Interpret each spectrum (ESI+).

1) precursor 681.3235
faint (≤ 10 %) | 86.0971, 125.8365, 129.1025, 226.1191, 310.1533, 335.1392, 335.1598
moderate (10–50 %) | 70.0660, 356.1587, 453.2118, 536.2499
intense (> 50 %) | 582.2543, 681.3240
Likely formula C32H46N6O9 ([M+Na]+, ion C32H46N6NaO9+). Confidence 0.97. tR 523 s.
Peaks: m/z 70.0660 C4H8N+ | m/z 86.0971 C5H12N+ | m/z 129.1025 C6H13N2O+ | m/z 226.1191 C10H16N3O3+ | m/z 310.1533 C16H21N3NaO2+ | m/z 536.2499 C26H35N5NaO6+ | m/z 582.2543 C27H37N5NaO8+ (loss of C5H9NO) | m/z 681.3240 precursor

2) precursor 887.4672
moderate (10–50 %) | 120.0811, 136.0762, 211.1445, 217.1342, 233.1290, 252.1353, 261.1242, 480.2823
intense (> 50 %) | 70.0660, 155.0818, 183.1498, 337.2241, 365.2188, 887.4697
Likely formula C46H62N8O10 ([M+H]+, ion C46H63N8O10+). Class: Carboxylic acids and derivatives. Confidence 0.94. tR 572 s.
Chance of each structure for C46H62N8O10 [M+H]+: CCC(C)C(NC(=O)C1CCCN1C(=O)CNC(=O)C1CCCN1C(=O)C(Cc1ccccc1)NC(=O)C1CCCN1C(=O)C(N)Cc1ccc(O)cc1)C(=O)N1CCCC1C(=O)O, p=49% | CC(C)CC(NC(=O)C1CCCN1C(=O)CNC(=O)C1CCCN1C(=O)C(Cc1ccccc1)NC(=O)C1CCCN1C(=O)C(N)Cc1ccc(O)cc1)C(=O)N1CCCC1C(=O)O (in silico), p=4% | not listed, p=47%
Peaks: m/z 70.0660 C4H8N+ | m/z 120.0811 C8H10N+ | m/z 136.0762 C8H10NO+ | m/z 155.0818 C7H11N2O2+ | m/z 183.1498 C10H19N2O+ | m/z 211.1445 C11H19N2O2+ | m/z 217.1342 C13H17N2O+ | m/z 233.1290 C13H17N2O2+ | m/z 252.1353 C12H18N3O3+ | m/z 261.1242 C14H17N2O3+ | m/z 887.4697 precursor

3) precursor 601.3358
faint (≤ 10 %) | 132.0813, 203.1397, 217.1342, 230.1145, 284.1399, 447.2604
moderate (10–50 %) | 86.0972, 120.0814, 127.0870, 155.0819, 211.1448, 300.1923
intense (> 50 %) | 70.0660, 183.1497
Likely formula C30H44N6O7 ([M+H]+, ion C30H45N6O7+). Class: Polypeptides. Confidence 0.96. tR 541 s.
Chance of each structure for C30H44N6O7 [M+H]+: CC(C)CC(NC(=O)C1CCCN1C(=O)C(Cc1ccccc1)NC(=O)C1CCCN1C(=O)CN)C(=O)NC(C)C(=O)O (in silico), p=8% | CCC(C)C(NC(=O)C1CCCN1C(=O)C(Cc1ccccc1)NC(=O)C1CCCN1C(=O)CN)C(=O)NC(C)C(=O)O (in silico), p=4% | not listed, p=88%
Peaks: m/z 70.0660 C4H8N+ | m/z 86.0972 C5H12N+ | m/z 120.0814 C8H10N+ | m/z 127.0870 C6H11N2O+ | m/z 132.0813 C9H10N+ | m/z 155.0819 C7H11N2O2+ | m/z 183.1497 C10H19N2O+ | m/z 203.1397 C9H19N2O3+ | m/z 211.1448 C11H19N2O2+ | m/z 217.1342 C13H17N2O+ | m/z 230.1145 C9H16N3O4+ | m/z 284.1399 C16H18N3O2+ | m/z 300.1923 C14H26N3O4+ | m/z 447.2604 C23H35N4O5+

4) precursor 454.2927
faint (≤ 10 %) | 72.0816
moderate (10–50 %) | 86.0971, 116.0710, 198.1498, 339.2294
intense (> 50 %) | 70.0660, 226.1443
Likely formula C23H39N3O6 ([M+H]+, ion C23H40N3O6+). Confidence 0.95. tR 482 s.
Peaks: m/z 70.0660 C4H8N+ | m/z 72.0816 C4H10N+ | m/z 86.0971 C5H12N+ | m/z 116.0710 C5H10NO2+ | m/z 198.1498 C11H20NO2+ | m/z 226.1443 C12H20NO3+ | m/z 339.2294 C18H31N2O4+

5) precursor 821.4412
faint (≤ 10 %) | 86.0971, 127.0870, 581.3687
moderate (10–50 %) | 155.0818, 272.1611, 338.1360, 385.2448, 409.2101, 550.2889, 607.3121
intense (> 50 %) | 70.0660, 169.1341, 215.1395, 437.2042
Likely formula C38H60N8O12 ([M+H]+, ion C38H61N8O12+). Class: Polypeptides. Confidence 0.95. tR 543 s.
Chance of each structure for C38H60N8O12 [M+H]+: CC(C)CC(NC(=O)C(NC(=O)C1CCCN1C(=O)C(CCC(=O)O)NC(=O)C1CCC(=O)N1)C(C)C)C(=O)NCC(=O)N1CCCC1C(=O)NC(C(=O)O)C(C)C (in silico), p=19% | not listed, p=81%
Peaks: m/z 70.0660 C4H8N+ | m/z 86.0971 C5H12N+ | m/z 127.0870 C6H11N2O+ | m/z 155.0818 C7H11N2O2+ | m/z 169.1341 C9H17N2O+ | m/z 215.1395 C10H19N2O3+ | m/z 272.1611 C12H22N3O4+ | m/z 338.1360 C15H20N3O6+

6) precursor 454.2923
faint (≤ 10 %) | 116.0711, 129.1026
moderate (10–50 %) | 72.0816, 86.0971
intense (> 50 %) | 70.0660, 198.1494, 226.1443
Ion formula C23H40N3O6+; adduct and structure open. Confidence 0.98. tR 503 s.
Peaks: m/z 70.0660 C4H8N+ | m/z 72.0816 C4H10N+ | m/z 86.0971 C5H12N+ | m/z 116.0711 C5H10NO2+ | m/z 129.1026 C6H13N2O+ | m/z 198.1494 C11H20NO2+ | m/z 226.1443 C12H20NO3+

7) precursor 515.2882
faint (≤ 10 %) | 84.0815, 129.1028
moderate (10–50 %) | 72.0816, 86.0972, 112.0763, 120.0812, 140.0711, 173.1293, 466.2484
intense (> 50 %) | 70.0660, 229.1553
Likely formula C27H38N4O6 ([M+H]+, ion C27H39N4O6+). Confidence 0.90. tR 510 s.
Peaks: m/z 70.0660 C4H8N+ | m/z 72.0816 C4H10N+ | m/z 84.0815 C5H10N+ | m/z 86.0972 C5H12N+ | m/z 112.0763 C6H10NO+ | m/z 120.0812 C8H10N+ | m/z 129.1028 C6H13N2O+ | m/z 140.0711 C7H10NO2+ | m/z 173.1293 C8H17N2O2+ | m/z 229.1553 C11H21N2O3+

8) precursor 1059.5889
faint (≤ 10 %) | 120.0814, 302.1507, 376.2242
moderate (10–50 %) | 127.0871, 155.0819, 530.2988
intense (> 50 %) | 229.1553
Ion formula C54H79N10O12+; adduct and structure open. Class: Polypeptides. Confidence 0.96. tR 552 s.
Chance of each structure for C27H39N5O6 [2M+H]+: CCC(C)C(NC(=O)C1CCCN1C(=O)C(Cc1ccccc1)NC(=O)C1CCCN1C(=O)CN)C(=O)O, p=30% | CC(C)CC(NC(=O)C1CCCN1C(=O)C(Cc1ccccc1)NC(=O)C1CCCN1C(=O)CN)C(=O)O, p=21% | not listed, p=49%
Peaks: m/z 120.0814 C8H10N+ | m/z 127.0871 C6H11N2O+ | m/z 155.0819 C7H11N2O2+ | m/z 229.1553 C11H21N2O3+ | m/z 302.1507 C16H20N3O3+ | m/z 376.2242 C20H30N3O4+

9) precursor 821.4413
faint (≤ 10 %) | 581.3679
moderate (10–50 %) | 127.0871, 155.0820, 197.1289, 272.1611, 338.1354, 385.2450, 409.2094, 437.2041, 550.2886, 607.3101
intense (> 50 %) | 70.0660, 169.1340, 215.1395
Likely formula C38H60N8O12 ([M+H]+, ion C38H61N8O12+). Class: Polypeptides. Confidence 0.96. tR 564 s.
Chance of each structure for C38H60N8O12 [M+H]+: CC(C)CC(NC(=O)C(NC(=O)C1CCCN1C(=O)C(CCC(=O)O)NC(=O)C1CCC(=O)N1)C(C)C)C(=O)NCC(=O)N1CCCC1C(=O)NC(C(=O)O)C(C)C (in silico), p=19% | not listed, p=81%
Peaks: m/z 70.0660 C4H8N+ | m/z 127.0871 C6H11N2O+ | m/z 155.0820 C7H11N2O2+ | m/z 169.1340 C9H17N2O+ | m/z 197.1289 C10H17N2O2+ | m/z 215.1395 C10H19N2O3+ | m/z 272.1611 C12H22N3O4+ | m/z 338.1354 C15H20N3O6+ | m/z 607.3101 C28H43N6O9+

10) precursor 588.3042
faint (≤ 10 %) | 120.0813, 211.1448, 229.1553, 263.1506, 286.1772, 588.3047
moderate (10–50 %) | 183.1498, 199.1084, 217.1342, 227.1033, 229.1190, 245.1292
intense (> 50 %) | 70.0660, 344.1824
Likely formula C29H41N5O8 ([M+H]+, ion C29H42N5O8+). Class: Polypeptides. Confidence 0.92. tR 506 s.
Chance of each structure for C29H41N5O8 [M+H]+: CC(C)C(NC(=O)C(CCC(=O)O)NC(=O)C1CCCN1C(=O)C(Cc1ccccc1)NC(=O)C1CCCN1)C(=O)O (in silico), p=17% | CC(C)C(NC(=O)C(CCC(=O)O)NC(=O)C1CCCN1C(=O)C1CCCN1C(=O)C(N)Cc1ccccc1)C(=O)O (in silico), p=5% | not listed, p=78%
Peaks: m/z 70.0660 C4H8N+ | m/z 120.0813 C8H10N+ | m/z 183.1498 C10H19N2O+ | m/z 199.1084 C9H15N2O3+ | m/z 211.1448 C11H19N2O2+ | m/z 217.1342 C13H17N2O+ | m/z 227.1033 C10H15N2O4+ | m/z 229.1190 C10H17N2O4+ | m/z 229.1553 C11H21N2O3+ | m/z 245.1292 C14H17N2O2+ | m/z 286.1772 C13H24N3O4+ | m/z 344.1824 C15H26N3O6+ | m/z 588.3047 precursor

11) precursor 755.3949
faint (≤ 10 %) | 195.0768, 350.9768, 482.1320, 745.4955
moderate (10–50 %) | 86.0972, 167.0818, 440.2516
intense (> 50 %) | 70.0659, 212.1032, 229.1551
Likely formula C33H54N8O12 ([M+H]+, ion C33H55N8O12+). Class: Peptidomimetics. Confidence 0.96. tR 480 s.
Chance of each structure for C33H54N8O12 [M+H]+: CCC(C)C(NC(=O)C1CCCN1C(=O)C(CC(N)=O)NC(=O)C1CCCN1C(=O)C(NC(=O)C(CC(=O)O)NC(=O)C(N)CO)C(C)CC)C(=O)O (in silico), p=10% | not listed, p=90%
Peaks: m/z 70.0659 C4H8N+ | m/z 86.0972 C5H12N+ | m/z 167.0818 C8H11N2O2+ | m/z 195.0768 C9H11N2O3+ | m/z 212.1032 C9H14N3O3+ | m/z 229.1551 C11H21N2O3+ | m/z 482.1320 C21H24NO12+

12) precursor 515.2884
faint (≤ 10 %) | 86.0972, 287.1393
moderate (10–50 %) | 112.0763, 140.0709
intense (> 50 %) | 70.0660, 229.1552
Likely formula C27H38N4O6 ([M+H]+, ion C27H39N4O6+). Confidence 0.93. tR 554 s.
Peaks: m/z 70.0660 C4H8N+ | m/z 86.0972 C5H12N+ | m/z 112.0763 C6H10NO+ | m/z 140.0709 C7H10NO2+ | m/z 229.1552 C11H21N2O3+ | m/z 287.1393 C16H19N2O3+

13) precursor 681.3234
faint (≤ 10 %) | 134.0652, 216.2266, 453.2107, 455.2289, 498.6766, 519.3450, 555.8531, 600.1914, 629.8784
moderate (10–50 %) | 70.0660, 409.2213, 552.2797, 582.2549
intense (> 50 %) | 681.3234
Likely formula C32H46N6O9 ([M+Na]+, ion C32H46N6NaO9+). Class: Carboxylic acids and derivatives. Confidence 0.94. tR 477 s.
Chance of each structure for C32H46N6O9 [M+Na]+: CC(NC(=O)C(N)C(C)C)C(=O)N1CCCC1C(=O)NC(Cc1ccccc1)C(=O)N1CCCC1C(=O)NC(CCC(=O)O)C(=O)O, p=22% | CC(NC(=O)C1CCCN1C(=O)C(N)C(C)C)C(=O)NC(Cc1ccccc1)C(=O)N1CCCC1C(=O)NC(CCC(=O)O)C(=O)O (in silico), p=6% | not listed, p=72%
Peaks: m/z 70.0660 C4H8N+ | m/z 552.2797 C27H39N5NaO6+ | m/z 582.2549 C27H37N5NaO8+ (loss of C5H9NO) | m/z 681.3234 precursor

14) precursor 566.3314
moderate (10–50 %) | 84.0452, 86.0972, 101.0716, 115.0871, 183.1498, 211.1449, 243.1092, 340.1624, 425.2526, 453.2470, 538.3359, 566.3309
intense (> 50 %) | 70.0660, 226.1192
Likely formula C26H43N7O7 ([M+H]+, ion C26H44N7O7+). Class: Carboxylic acids and derivatives. Confidence 0.99. tR 573 s.
Peaks: m/z 70.0660 C4H8N+ | m/z 84.0452 C4H6NO+ | m/z 86.0972 C5H12N+ | m/z 101.0716 C4H9N2O+ | m/z 115.0871 C5H11N2O+ | m/z 183.1498 C10H19N2O+ | m/z 211.1449 C11H19N2O2+ | m/z 226.1192 C10H16N3O3+ | m/z 243.1092 C9H15N4O4+ | m/z 340.1624 C14H22N5O5+ | m/z 425.2526 C19H33N6O5+ | m/z 453.2470 C20H33N6O6+ | m/z 538.3359 C25H44N7O6+ (loss of CO) | m/z 566.3309 precursor

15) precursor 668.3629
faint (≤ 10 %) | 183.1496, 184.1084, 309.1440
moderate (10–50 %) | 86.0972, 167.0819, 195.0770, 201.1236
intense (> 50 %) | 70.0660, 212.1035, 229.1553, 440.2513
Likely formula C30H49N7O10 ([M+H]+, ion C30H50N7O10+). Confidence 0.99. tR 532 s.
Peaks: m/z 70.0660 C4H8N+ | m/z 86.0972 C5H12N+ | m/z 167.0819 C8H11N2O2+ | m/z 183.1496 C10H19N2O+ | m/z 184.1084 C8H14N3O2+ | m/z 195.0770 C9H11N2O3+ | m/z 201.1236 C9H17N2O3+ | m/z 212.1035 C9H14N3O3+ | m/z 229.1553 C11H21N2O3+

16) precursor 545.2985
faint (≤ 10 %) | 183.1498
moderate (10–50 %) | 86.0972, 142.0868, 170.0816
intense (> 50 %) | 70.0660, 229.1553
Likely formula C28H40N4O7 ([M+H]+, ion C28H41N4O7+). Confidence 0.98. tR 506 s.
Chance of each structure for C28H40N4O7 [M+H]+: CCC(C)C(NC(=O)C1CCCN1C(=O)C(Cc1ccccc1)NC(=O)C1CCCN1C(=O)C(C)O)C(=O)O (in silico), p=7% | CC(C)CC(NC(=O)C1CCCN1C(=O)C(Cc1ccccc1)NC(=O)C1CCCN1C(=O)C(C)O)C(=O)O (in silico), p=3% | not listed, p=90%
Peaks: m/z 70.0660 C4H8N+ | m/z 86.0972 C5H12N+ | m/z 142.0868 C7H12NO2+ | m/z 170.0816 C8H12NO3+ | m/z 183.1498 C10H19N2O+ | m/z 229.1553 C11H21N2O3+

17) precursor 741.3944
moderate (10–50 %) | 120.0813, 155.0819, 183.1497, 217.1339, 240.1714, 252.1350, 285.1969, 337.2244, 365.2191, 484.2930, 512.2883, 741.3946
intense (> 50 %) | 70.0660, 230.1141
Likely formula C36H52N8O9 ([M+H]+, ion C36H53N8O9+). Confidence 0.95. tR 497 s.
Chance of each structure for C36H52N8O9 [M+H]+: CCC(C)C(NC(=O)C1CCCN1C(=O)CNC(=O)C1CCCN1C(=O)C(N)Cc1ccccc1)C(=O)N1CCCC1C(=O)NC(CC(N)=O)C(=O)O, p=39% | not listed, p=61%
Peaks: m/z 70.0660 C4H8N+ | m/z 120.0813 C8H10N+ | m/z 155.0819 C7H11N2O2+ | m/z 183.1497 C10H19N2O+ | m/z 217.1339 C13H17N2O+ | m/z 230.1141 C9H16N3O4+ | m/z 240.1714 C12H22N3O2+ | m/z 252.1350 C12H18N3O3+ | m/z 285.1969 C18H25N2O+ | m/z 337.2244 C17H29N4O3+ | m/z 741.3946 precursor

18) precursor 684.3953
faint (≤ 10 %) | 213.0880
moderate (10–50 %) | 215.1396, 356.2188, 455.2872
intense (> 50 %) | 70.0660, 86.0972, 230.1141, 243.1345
Likely formula C31H53N7O10 ([M+H]+, ion C31H54N7O10+). Class: Carboxylic acids and derivatives. Confidence 0.97. tR 485 s.
Peaks: m/z 70.0660 C4H8N+ | m/z 86.0972 C5H12N+ | m/z 213.0880 C9H13N2O4+ | m/z 215.1396 C10H19N2O3+ | m/z 230.1141 C9H16N3O4+ | m/z 243.1345 C11H19N2O4+ | m/z 356.2188 C17H30N3O5+

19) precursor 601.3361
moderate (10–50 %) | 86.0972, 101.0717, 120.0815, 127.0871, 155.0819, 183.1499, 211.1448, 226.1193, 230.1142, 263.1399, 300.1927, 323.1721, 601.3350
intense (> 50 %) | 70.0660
Likely formula C30H44N6O7 ([M+H]+, ion C30H45N6O7+). Class: Polypeptides. Confidence 0.98. tR 520 s.
Peaks: m/z 70.0660 C4H8N+ | m/z 86.0972 C5H12N+ | m/z 101.0717 C4H9N2O+ | m/z 120.0815 C8H10N+ | m/z 127.0871 C6H11N2O+ | m/z 155.0819 C7H11N2O2+ | m/z 183.1499 C10H19N2O+ | m/z 211.1448 C11H19N2O2+ | m/z 226.1193 C10H16N3O3+ | m/z 230.1142 C9H16N3O4+ | m/z 263.1399 C14H19N2O3+ | m/z 300.1927 C14H26N3O4+ | m/z 323.1721 C15H23N4O4+ | m/z 601.3350 precursor

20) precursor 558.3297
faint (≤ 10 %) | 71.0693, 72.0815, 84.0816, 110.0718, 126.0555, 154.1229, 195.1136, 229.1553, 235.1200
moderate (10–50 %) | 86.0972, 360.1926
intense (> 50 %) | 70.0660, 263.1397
Likely formula C29H43N5O6 ([M+H]+, ion C29H44N5O6+). Class: Polypeptides. Confidence 0.95. tR 568 s.
Chance of each structure for C29H43N5O6 [M+H]+: CC(C)C(N)C(=O)NC(C(=O)N1CCCC1C(=O)N1CCCC1C(=O)NC(Cc1ccccc1)C(=O)O)C(C)C, p=58% | not listed, p=42%
Peaks: m/z 70.0660 C4H8N+ | m/z 72.0815 C4H10N+ | m/z 84.0816 C5H10N+ | m/z 86.0972 C5H12N+ | m/z 110.0718 C5H8N3+ | m/z 126.0555 C6H8NO2+ | m/z 154.1229 C9H16NO+ | m/z 195.1136 C10H15N2O2+ | m/z 229.1553 C11H21N2O3+ | m/z 235.1200 C11H15N4O2+ | m/z 263.1397 C14H19N2O3+ | m/z 360.1926 C19H26N3O4+

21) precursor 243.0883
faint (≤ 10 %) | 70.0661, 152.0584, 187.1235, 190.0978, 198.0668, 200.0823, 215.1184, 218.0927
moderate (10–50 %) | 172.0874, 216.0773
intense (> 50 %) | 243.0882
C12H10N4O2, seen as [M+H]+. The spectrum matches lumichrome, Cc1cc2nc3[nH]c(=O)[nH]c(=O)c3nc2cc1C (MSI level 2). Class: Pteridines and derivatives. tR 562 s.
Peaks: m/z 172.0874 C10H10N3+ (loss of C2HNO2) | m/z 198.0668 C11H8N3O+ (loss of CH3NO) | m/z 200.0823 C11H10N3O+ (loss of HNCO) | m/z 216.0773 C11H10N3O2+ (loss of HCN) | m/z 243.0882 precursor

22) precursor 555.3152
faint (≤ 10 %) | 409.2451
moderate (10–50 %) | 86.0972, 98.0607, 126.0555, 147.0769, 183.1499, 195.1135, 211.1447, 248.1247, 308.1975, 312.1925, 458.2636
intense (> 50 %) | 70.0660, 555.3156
Likely formula C25H42N6O8 ([M+H]+, ion C25H43N6O8+). Class: Polypeptides. Confidence 1.00. tR 532 s.
Chance of each structure for C25H42N6O8 [M+H]+: CC(C)CC(NC(=O)C1CCCN1C(=O)C1CCCN1)C(=O)NC(C(=O)NC(CCC(N)=O)C(=O)O)C(C)O (in silico), p=9% | CCC(C)C(NC(=O)C1CCCN1C(=O)C1CCCN1)C(=O)NC(C(=O)NC(CCC(N)=O)C(=O)O)C(C)O (in silico), p=5% | not listed, p=86%
Peaks: m/z 70.0660 C4H8N+ | m/z 86.0972 C5H12N+ | m/z 98.0607 C5H8NO+ | m/z 126.0555 C6H8NO2+ | m/z 147.0769 C5H11N2O3+ | m/z 183.1499 C10H19N2O+ | m/z 195.1135 C10H15N2O2+ | m/z 211.1447 C11H19N2O2+ | m/z 248.1247 C9H18N3O5+ | m/z 308.1975 C16H26N3O3+ | m/z 312.1925 C15H26N3O4+ | m/z 409.2451 C20H33N4O5+ | m/z 555.3156 precursor

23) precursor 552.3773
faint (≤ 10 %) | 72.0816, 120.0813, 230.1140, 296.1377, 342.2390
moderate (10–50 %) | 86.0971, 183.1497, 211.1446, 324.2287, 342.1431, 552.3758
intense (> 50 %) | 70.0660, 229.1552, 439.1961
Likely formula C28H49N5O6 ([M+H]+, ion C28H50N5O6+). Class: Carboxylic acids and derivatives. Confidence 0.91. tR 548 s.
Chance of each structure for C28H49N5O6 [M+H]+: CC(C)CC(N)C(=O)N1CCCC1C(=O)NC(CC(C)C)C(=O)N1CCCC1C(=O)NC(CC(C)C)C(=O)O, p=23% | CCC(C)C(N)C(=O)N1CCCC1C(=O)NC(C(=O)N1CCCC1C(=O)NC(C(=O)O)C(C)CC)C(C)CC (in silico), p=8% | not listed, p=69%
Peaks: m/z 70.0660 C4H8N+ | m/z 72.0816 C4H10N+ | m/z 86.0971 C5H12N+ | m/z 120.0813 C8H10N+ | m/z 183.1497 C10H19N2O+ | m/z 211.1446 C11H19N2O2+ | m/z 229.1552 C11H21N2O3+ | m/z 230.1140 C9H16N3O4+ | m/z 324.2287 C17H30N3O3+ | m/z 342.2390 C17H32N3O4+ | m/z 552.3758 precursor

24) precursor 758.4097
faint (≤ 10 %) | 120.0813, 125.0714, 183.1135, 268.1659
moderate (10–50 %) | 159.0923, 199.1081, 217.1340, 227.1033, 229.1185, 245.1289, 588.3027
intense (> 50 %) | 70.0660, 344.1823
Likely formula C37H55N7O10 ([M+H]+, ion C37H56N7O10+). Class: Carboxylic acids and derivatives. Confidence 0.98. tR 487 s.
Chance of each structure for C37H55N7O10 [M+H]+: CC(NC(=O)C(N)C(C)C)C(=O)N1CCCC1C(=O)NC(Cc1ccccc1)C(=O)N1CCCC1C(=O)NC(CCC(=O)O)C(=O)NC(C(=O)O)C(C)C (in silico), p=19% | not listed, p=81%
Peaks: m/z 70.0660 C4H8N+ | m/z 120.0813 C8H10N+ | m/z 125.0714 C6H9N2O+ | m/z 159.0923 C10H11N2+ | m/z 183.1135 C9H15N2O2+ | m/z 199.1081 C9H15N2O3+ | m/z 217.1340 C13H17N2O+ | m/z 227.1033 C10H15N2O4+ | m/z 229.1185 C10H17N2O4+ | m/z 245.1289 C14H17N2O2+ | m/z 268.1659 C13H22N3O3+ | m/z 344.1823 C15H26N3O6+

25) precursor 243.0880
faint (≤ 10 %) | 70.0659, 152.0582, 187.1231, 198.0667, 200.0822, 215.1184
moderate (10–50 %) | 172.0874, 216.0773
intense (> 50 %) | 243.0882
Best structure, with high confidence: lumichrome, Cc1cc2nc3[nH]c(=O)[nH]c(=O)c3nc2cc1C (C12H10N4O2, [M+H]+). Class: Pteridines and derivatives. Confidence 0.92. tR 537 s.
Chance of each structure for C12H10N4O2 [M+H]+: lumichrome, Cc1cc2nc3[nH]c(=O)[nH]c(=O)c3nc2cc1C, p=92% | not listed, p=8%
Peaks: m/z 152.0582 C7H8N2O2+• | m/z 172.0874 C10H10N3+ (loss of C2HNO2) | m/z 198.0667 C11H8N3O+ (loss of CH3NO) | m/z 200.0822 C11H10N3O+ (loss of HNCO) | m/z 216.0773 C11H10N3O2+ (loss of HCN) | m/z 243.0882 precursor

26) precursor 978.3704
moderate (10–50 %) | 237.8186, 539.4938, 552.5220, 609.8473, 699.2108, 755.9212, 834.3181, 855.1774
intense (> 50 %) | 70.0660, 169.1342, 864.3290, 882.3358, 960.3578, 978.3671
Not annotated. tR 500 s.

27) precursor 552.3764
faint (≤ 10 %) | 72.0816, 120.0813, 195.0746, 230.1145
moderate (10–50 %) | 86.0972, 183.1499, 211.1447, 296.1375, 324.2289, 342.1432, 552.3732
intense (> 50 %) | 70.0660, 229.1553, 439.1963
Likely formula C28H49N5O6 ([M+H]+, ion C28H50N5O6+). Class: Carboxylic acids and derivatives. Confidence 0.98. tR 527 s.
Chance of each structure for C28H49N5O6 [M+H]+: CCC(C)C(N)C(=O)N1CCCC1C(=O)NC(C(=O)N1CCCC1C(=O)NC(C(=O)O)C(C)CC)C(C)CC (in silico), p=16% | CC(C)CC(N)C(=O)N1CCCC1C(=O)NC(CC(C)C)C(=O)N1CCCC1C(=O)NC(CC(C)C)C(=O)O, p=8% | not listed, p=76%
Peaks: m/z 70.0660 C4H8N+ | m/z 72.0816 C4H10N+ | m/z 86.0972 C5H12N+ | m/z 120.0813 C8H10N+ | m/z 183.1499 C10H19N2O+ | m/z 211.1447 C11H19N2O2+ | m/z 229.1553 C11H21N2O3+ | m/z 230.1145 C9H16N3O4+ | m/z 296.1375 C14H20N2O5+• | m/z 324.2289 C17H30N3O3+ | m/z 552.3732 precursor

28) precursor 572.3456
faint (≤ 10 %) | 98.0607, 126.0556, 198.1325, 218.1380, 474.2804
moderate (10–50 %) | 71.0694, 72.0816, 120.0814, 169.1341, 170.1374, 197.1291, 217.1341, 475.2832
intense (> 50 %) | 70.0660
Likely formula C30H45N5O6 ([M+H]+, ion C30H46N5O6+). Class: Polypeptides. Confidence 0.94. tR 571 s.
Chance of each structure for C30H45N5O6 [M+H]+: CC(C)CC(NC(=O)C(Cc1ccccc1)NC(=O)C1CCCN1C(=O)C1CCCN1C(=O)C(N)C(C)C)C(=O)O, p=60% | not listed, p=40%
Peaks: m/z 70.0660 C4H8N+ | m/z 72.0816 C4H10N+ | m/z 98.0607 C5H8NO+ | m/z 120.0814 C8H10N+ | m/z 126.0556 C6H8NO2+ | m/z 169.1341 C9H17N2O+ | m/z 197.1291 C10H17N2O2+ | m/z 217.1341 C13H17N2O+ | m/z 475.2832 C26H39N2O6+ (loss of C4H7N3)

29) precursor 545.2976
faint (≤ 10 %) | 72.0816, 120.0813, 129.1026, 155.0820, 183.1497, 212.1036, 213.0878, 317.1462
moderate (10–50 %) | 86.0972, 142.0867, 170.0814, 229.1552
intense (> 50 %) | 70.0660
Likely formula C28H40N4O7 ([M+H]+, ion C28H41N4O7+). Confidence 0.95. tR 536 s.
Chance of each structure for C28H40N4O7 [M+H]+: CCC(C)C(NC(=O)C1CCCN1C(=O)C(Cc1ccccc1)NC(=O)C1CCCN1C(=O)C(C)O)C(=O)O (in silico), p=7% | CC(C)CC(NC(=O)C1CCCN1C(=O)C(Cc1ccccc1)NC(=O)C1CCCN1C(=O)C(C)O)C(=O)O (in silico), p=3% | not listed, p=90%
Peaks: m/z 70.0660 C4H8N+ | m/z 72.0816 C4H10N+ | m/z 86.0972 C5H12N+ | m/z 120.0813 C8H10N+ | m/z 129.1026 C6H13N2O+ | m/z 142.0867 C7H12NO2+ | m/z 155.0820 C7H11N2O2+ | m/z 170.0814 C8H12NO3+ | m/z 183.1497 C10H19N2O+ | m/z 212.1036 C9H14N3O3+ | m/z 213.0878 C9H13N2O4+ | m/z 229.1552 C11H21N2O3+ | m/z 317.1462 C12H21N4O6+

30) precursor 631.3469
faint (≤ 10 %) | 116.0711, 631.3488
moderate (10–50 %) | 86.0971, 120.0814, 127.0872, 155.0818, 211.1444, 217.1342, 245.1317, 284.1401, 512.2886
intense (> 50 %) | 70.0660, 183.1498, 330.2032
Likely formula C31H46N6O8 ([M+H]+, ion C31H47N6O8+). Class: Polypeptides. Confidence 0.95. tR 497 s.
Peaks: m/z 70.0660 C4H8N+ | m/z 86.0971 C5H12N+ | m/z 116.0711 C5H10NO2+ | m/z 120.0814 C8H10N+ | m/z 127.0872 C6H11N2O+ | m/z 155.0818 C7H11N2O2+ | m/z 183.1498 C10H19N2O+ | m/z 211.1444 C11H19N2O2+ | m/z 217.1342 C13H17N2O+ | m/z 284.1401 C16H18N3O2+ | m/z 330.2032 C15H28N3O5+ | m/z 512.2886 C27H38N5O5+ | m/z 631.3488 precursor

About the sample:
Sample origin: Pseudomonas monteilii
MS platform: Q Exactive
Preparation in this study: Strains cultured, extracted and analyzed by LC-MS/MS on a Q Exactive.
Strain: AAU-SR45B
Title: Tiny Earth JGI strains Batch 1
